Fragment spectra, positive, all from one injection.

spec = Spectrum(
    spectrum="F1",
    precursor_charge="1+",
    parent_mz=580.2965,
    msms=[(145.0496,999,"C6H9O4+"),(201.1122,578,"C10H17O4+"),(217.1072,389,"C10H17O5+"),(345.1547,372,"C16H25O8+"),(129.0546,355),(111.0441,352,"C6H7O2+"),(199.0965,297,"C10H15O4+"),(147.0652,228,"C6H11O4+"),(99.0441,209,"C5H7O2+"),(101.0597,208,"C5H9O2+"),(309.1334,203,"C16H21O6+"),(327.1440,196,"C16H23O7+"),(127.0754,185,"C7H11O2+"),(83.0493,153,"C5H7O+")]
)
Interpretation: Likely formula C26H42O13 ([M+NH4]+, ion C26H46NO13+). It comes off at 469 s.

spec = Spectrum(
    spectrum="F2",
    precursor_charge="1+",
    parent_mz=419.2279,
    msms=[(201.1122,999,"C10H17O4+"),(129.0546,740),(111.0441,661,"C6H7O2+"),(147.0652,427,"C6H11O4+"),(101.0598,354,"C5H9O2+"),(183.1017,196,"C10H15O3+"),(202.1155,132),(402.2209,67),(83.0493,66,"C5H7O+"),(130.0580,45),(184.1051,41),(112.0474,39),(329.1595,38,"C16H25O7+ loss of C4H10O2")]
)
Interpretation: [M+H]+ of C20H34O9. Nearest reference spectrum (AA-BD)2 linear, O=C(O)CCCCC(=O)OCCCCOC(=O)CCCCC(=O)OCCCCO; the fit is partial, so an isomer is as likely. It comes off at 470 s.

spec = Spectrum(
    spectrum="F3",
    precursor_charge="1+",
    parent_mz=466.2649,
    msms=[(147.0652,999,"C6H11O4+"),(129.0547,869),(111.0441,544,"C6H7O2+"),(101.0598,300,"C5H9O2+"),(187.0966,144,"C9H15O4+"),(201.1122,119,"C10H17O4+"),(155.0704,86,"C8H11O3+"),(173.0811,75,"C8H13O4+"),(217.1072,75,"C10H17O5+"),(83.0493,56,"C5H7O+"),(143.0704,51,"C7H11O3+"),(161.0810,49,"C7H13O4+"),(249.1335,34),(245.1383,31)]
)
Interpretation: Likely formula C21H36O10 ([M+NH4]+, ion C21H40NO10+). It comes off at 471 s.

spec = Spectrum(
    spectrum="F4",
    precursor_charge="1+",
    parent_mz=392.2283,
    msms=[(83.0857,999,"C6H11+"),(129.0547,658),(147.0653,619,"C6H11O4+"),(229.1437,599,"C12H21O4+"),(111.0442,578,"C6H7O2+"),(101.0598,310,"C5H9O2+"),(211.1330,300,"C12H19O3+"),(357.1942,151),(101.0962,100,"C6H13O+"),(215.1277,88,"C11H19O4+"),(97.0649,87,"C6H9O+"),(83.0493,72,"C5H7O+"),(141.0911,69,"C8H13O2+"),(339.1831,57)]
)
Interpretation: Likely formula C18H30O8 ([M+NH4]+, ion C18H34NO8+). It comes off at 472 s.
Ranked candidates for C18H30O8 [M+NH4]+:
0.16 6-[6-(5-carboxypentanoyloxy)hexoxy]-6-oxohexanoic acid, O=C(O)CCCCC(=O)OCCCCCCOC(=O)CCCCC(=O)O
0.04 6-[4-(5-carboxypentanoyloxy)hexoxy]-6-oxohexanoic acid, CCC(CCCOC(=O)CCCCC(=O)O)OC(=O)CCCCC(=O)O
0.04 CC(CCCOC(=O)CCCCC(=O)O)COC(=O)CCCCC(=O)O
0.04 6-[5-(5-carboxypentanoyloxy)hexoxy]-6-oxohexanoic acid, CC(CCCCOC(=O)CCCCC(=O)O)OC(=O)CCCCC(=O)O
0.03 CC(CCOC(=O)CCCCC(=O)O)CCOC(=O)CCCCC(=O)O
0.69 something else

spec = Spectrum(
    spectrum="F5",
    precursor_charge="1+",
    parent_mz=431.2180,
    msms=[(150.0551,999,"C8H8NO2+"),(106.0652,203,"C7H8N+"),(132.0445,129,"C8H6NO+"),(269.0924,43,"C15H13N2O3+"),(305.1136,39),(287.1029,34)]
)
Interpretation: Likely formula C23H30N2O6 ([M+H]+, ion C23H31N2O6+). It comes off at 472 s.
Ranked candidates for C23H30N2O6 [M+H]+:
0.11 O=C(Nc1ccc(Cc2ccc(NC(=O)OCCCCO)cc2)cc1)OCCCCO
0.03 CC(C)(CO)OC(=O)Nc1ccc(Cc2ccc(NC(=O)OC(C)(C)CO)cc2)cc1 (in silico)
0.86 something else

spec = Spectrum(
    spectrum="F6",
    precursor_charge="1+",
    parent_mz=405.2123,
    msms=[(187.0966,999,"C9H15O4+"),(155.0704,483,"C8H11O3+"),(173.0810,438,"C8H13O4+"),(245.1386,208,"C12H21O5+"),(111.0441,201,"C6H7O2+"),(174.1279,77),(129.0547,76),(101.0598,67,"C5H9O2+"),(143.0704,56,"C7H11O3+"),(83.0493,55,"C5H7O+"),(115.0755,40),(161.0810,38)]
)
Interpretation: Likely formula C19H32O9 ([M+H]+, ion C19H33O9+). It comes off at 472 s.

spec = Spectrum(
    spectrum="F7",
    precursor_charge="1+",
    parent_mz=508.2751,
    msms=[(201.1122,999,"C10H17O4+"),(129.0546,541),(111.0441,454,"C6H7O2+"),(147.0652,347,"C6H11O4+"),(101.0598,241,"C5H9O2+"),(329.1596,183,"C16H25O7+"),(183.1017,157,"C10H15O3+"),(219.0865,89,"C9H15O6+"),(127.0754,54,"C7H11O2+"),(83.0493,52,"C5H7O+"),(201.0754,43,"C9H13O5+"),(273.1335,41,"C13H21O6+"),(311.1491,39),(401.2193,35)]
)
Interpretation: Likely formula C23H38O11 ([M+NH4]+, ion C23H42NO11+). It comes off at 475 s.

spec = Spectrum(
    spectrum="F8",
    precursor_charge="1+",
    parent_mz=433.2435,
    msms=[(129.0546,999),(147.0652,853,"C6H11O4+"),(111.0441,813,"C6H7O2+"),(201.1121,734,"C10H17O4+"),(101.0598,474,"C5H9O2+"),(215.1279,319,"C11H19O4+"),(183.1016,125,"C10H15O3+"),(83.0493,86,"C5H7O+"),(197.1173,47,"C11H17O3+"),(329.1600,35)]
)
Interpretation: Ion formula C21H37O9+; adduct and structure open. It comes off at 481 s.

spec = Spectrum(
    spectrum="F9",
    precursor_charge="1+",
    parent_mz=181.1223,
    msms=[(181.1224,999,"C11H17O2+ (precursor)"),(135.1169,238,"C10H15+ loss of CH2O2"),(163.1119,194,"C11H15O+ loss of H2O"),(107.0856,132,"C8H11+ loss of C3H6O2"),(121.1012,90,"C9H13+ loss of C2H4O2"),(95.0856,61,"C7H11+ loss of C4H6O2"),(145.1013,58,"C11H13+ loss of 2 H2O"),(93.0699,47,"C7H9+ loss of C4H8O2"),(139.0755,45,"C8H11O2+ loss of C3H6"),(139.0391,33),(125.0598,29,"C7H9O2+ loss of C4H8"),(123.0805,28,"C8H11O+ loss of C3H6O"),(81.0701,28,"C6H9+"),(95.0492,24)]
)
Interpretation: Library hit: Dihydroactinidiolide; C11H16O2; [M+H]+; CC1(C)CCCC2(C)OC(=O)C=C12. Stereochemistry is not determined. It comes off at 482 s.

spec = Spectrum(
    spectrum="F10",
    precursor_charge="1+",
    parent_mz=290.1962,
    msms=[(201.1121,999,"C10H17O4+ loss of C4H11NO"),(183.1016,440),(129.0546,420),(111.0441,399,"C6H7O2+"),(147.0652,176,"C6H11O4+"),(101.0597,169,"C5H9O2+"),(83.0492,41,"C5H7O+")]
)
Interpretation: Ion formula C14H28NO5+; adduct and structure open. It comes off at 482 s.

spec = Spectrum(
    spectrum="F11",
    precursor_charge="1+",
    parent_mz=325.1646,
    msms=[(111.0441,999,"C6H7O2+"),(143.0704,573,"C7H11O3+"),(215.1280,524,"C11H19O4+"),(161.0810,517,"C7H13O4+"),(129.0547,484),(115.0754,395,"C6H11O2+"),(83.0493,166,"C5H7O+"),(183.1017,157,"C10H15O3+"),(97.0649,99,"C6H9O+"),(101.0597,59,"C5H9O2+"),(147.0652,45,"C6H11O4+")]
)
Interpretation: Tentative composition C17H25O6+. It comes off at 483 s.

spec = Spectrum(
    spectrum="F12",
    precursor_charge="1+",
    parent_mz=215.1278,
    msms=[(111.0441,999,"C6H7O2+"),(143.0704,391,"C7H11O3+ loss of C4H8O"),(115.0754,322,"C6H11O2+"),(129.0546,226),(83.0493,182,"C5H7O+"),(161.0810,119,"C7H13O4+ loss of C4H6"),(215.1277,92,"C11H19O4+ (precursor)"),(97.0649,90,"C6H9O+"),(101.0598,73,"C5H9O2+"),(183.1017,59,"C10H15O3+ loss of CH4O")]
)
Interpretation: Ion formula C11H19O4+; adduct and structure open. It comes off at 484 s.

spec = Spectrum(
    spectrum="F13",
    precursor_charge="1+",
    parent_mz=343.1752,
    msms=[(111.0441,999,"C6H7O2+"),(143.0703,600,"C7H11O3+"),(115.0754,382,"C6H11O2+"),(215.1279,369,"C11H19O4+"),(161.0809,251,"C7H13O4+"),(129.0546,239),(83.0493,170,"C5H7O+"),(183.1016,141,"C10H15O3+"),(97.0648,89,"C6H9O+"),(101.0598,51,"C5H9O2+")]
)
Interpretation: Ion formula C17H27O7+; adduct and structure open. It comes off at 484 s.

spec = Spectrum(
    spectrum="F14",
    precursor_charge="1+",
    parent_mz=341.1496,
    msms=[(132.0444,999,"C8H6NO+"),(225.1024,193,"C14H13N2O+"),(269.0922,164,"C15H13N2O3+ loss of C4H8O"),(106.0652,127,"C7H8N+"),(150.0550,110,"C8H8NO2+")]
)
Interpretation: Ion formula C19H21N2O4+; adduct and structure open. It comes off at 486 s.

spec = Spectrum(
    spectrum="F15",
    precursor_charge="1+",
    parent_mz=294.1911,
    msms=[(161.0810,999,"C7H13O4+"),(143.0704,846,"C7H11O3+"),(111.0441,672,"C6H7O2+"),(115.0754,531,"C6H11O2+"),(129.0547,275),(83.0493,87,"C5H7O+"),(97.0649,77,"C6H9O+"),(215.1279,61,"C11H19O4+ loss of C2H9NO2"),(175.0966,34),(117.0911,32)]
)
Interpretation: Likely formula C13H24O6 ([M+NH4]+, ion C13H28NO6+). It comes off at 487 s.

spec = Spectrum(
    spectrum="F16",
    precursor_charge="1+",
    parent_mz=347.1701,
    msms=[(201.1122,999,"C10H17O4+"),(129.0547,803),(111.0441,705,"C6H7O2+"),(147.0652,583,"C6H11O4+"),(101.0598,424,"C5H9O2+"),(183.1017,176,"C10H15O3+"),(83.0493,90,"C5H7O+")]
)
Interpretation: Likely formula C16H26O8 ([M+H]+, ion C16H27O8+). It comes off at 490 s.
Ranked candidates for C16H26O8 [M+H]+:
0.42 6-[4-(5-carboxypentanoyloxy)butoxy]-6-oxohexanoic acid, O=C(O)CCCCC(=O)OCCCCOC(=O)CCCCC(=O)O
0.15 6-[3-(5-carboxypentanoyloxy)butoxy]-6-oxohexanoic acid, CC(CCOC(=O)CCCCC(=O)O)OC(=O)CCCCC(=O)O
0.05 CC(COC(=O)CCCCC(=O)O)COC(=O)CCCCC(=O)O
0.38 something else

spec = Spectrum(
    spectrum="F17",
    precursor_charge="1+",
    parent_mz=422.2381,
    msms=[(148.1122,999),(187.0966,947,"C9H15O4+"),(173.0811,910,"C8H13O4+"),(111.0441,744,"C6H7O2+"),(387.2021,742,"C19H31O8+ loss of H2O + NH3"),(215.1281,708,"C11H19O4+"),(155.0704,636,"C8H11O3+"),(143.0704,505,"C7H11O3+"),(161.0811,462,"C7H13O4+"),(129.0547,392),(245.1386,258,"C12H21O5+"),(115.0754,239,"C6H11O2+"),(83.0493,215,"C5H7O+"),(201.1122,194,"C10H17O4+")]
)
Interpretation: Ion formula C19H36NO9+; adduct and structure open. It comes off at 493 s.

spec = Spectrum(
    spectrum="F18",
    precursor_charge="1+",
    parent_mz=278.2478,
    msms=[(233.1902,999,"C16H25O+ loss of C2H7N"),(278.2489,482,"C18H32NO+ (precursor)"),(163.1118,43,"C11H15O+")]
)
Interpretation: Ion formula C18H32NO+; adduct and structure open. It comes off at 493 s.

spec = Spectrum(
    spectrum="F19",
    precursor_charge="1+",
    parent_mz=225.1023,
    msms=[(132.0445,999,"C8H6NO+ loss of C6H7N"),(106.0653,219,"C7H8N+"),(225.1033,147,"C14H13N2O+ (precursor)"),(120.0446,58,"C7H6NO+"),(207.1381,40),(107.0856,31),(121.1014,30)]
)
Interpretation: Ion formula C14H13N2O+; adduct and structure open. It comes off at 493 s.

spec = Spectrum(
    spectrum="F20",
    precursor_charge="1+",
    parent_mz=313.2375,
    msms=[(295.2271,999,"C18H31O3+ loss of H2O"),(277.2165,673,"C18H29O2+ loss of 2 H2O"),(121.1012,383,"C9H13+"),(95.0856,281,"C7H11+"),(81.0701,273,"C6H9+"),(139.1118,270,"C9H15O+"),(141.1274,232),(113.0962,229,"C7H13O+"),(93.0700,227,"C7H9+"),(85.1013,224),(165.1276,167,"C11H17O+"),(99.0805,161,"C6H11O+"),(147.1169,153,"C11H15+"),(107.0856,151,"C8H11+")]
)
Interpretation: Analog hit: FA 18:2;O | [M+H]+ | delta +15.9949 | +O. So [M+H]+ of C18H32O4. Treat the relationship as a lead only. It comes off at 494 s.

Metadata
Source given for the study: environmental samples
MS platform: Q Exactive
Study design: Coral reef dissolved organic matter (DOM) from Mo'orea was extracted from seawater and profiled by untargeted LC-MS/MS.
Method: Q Exactive LC-MS/MS, PPL extract
Material: seawater DOM (PPL extract)
Setting: coral reef, Mo'orea
Project: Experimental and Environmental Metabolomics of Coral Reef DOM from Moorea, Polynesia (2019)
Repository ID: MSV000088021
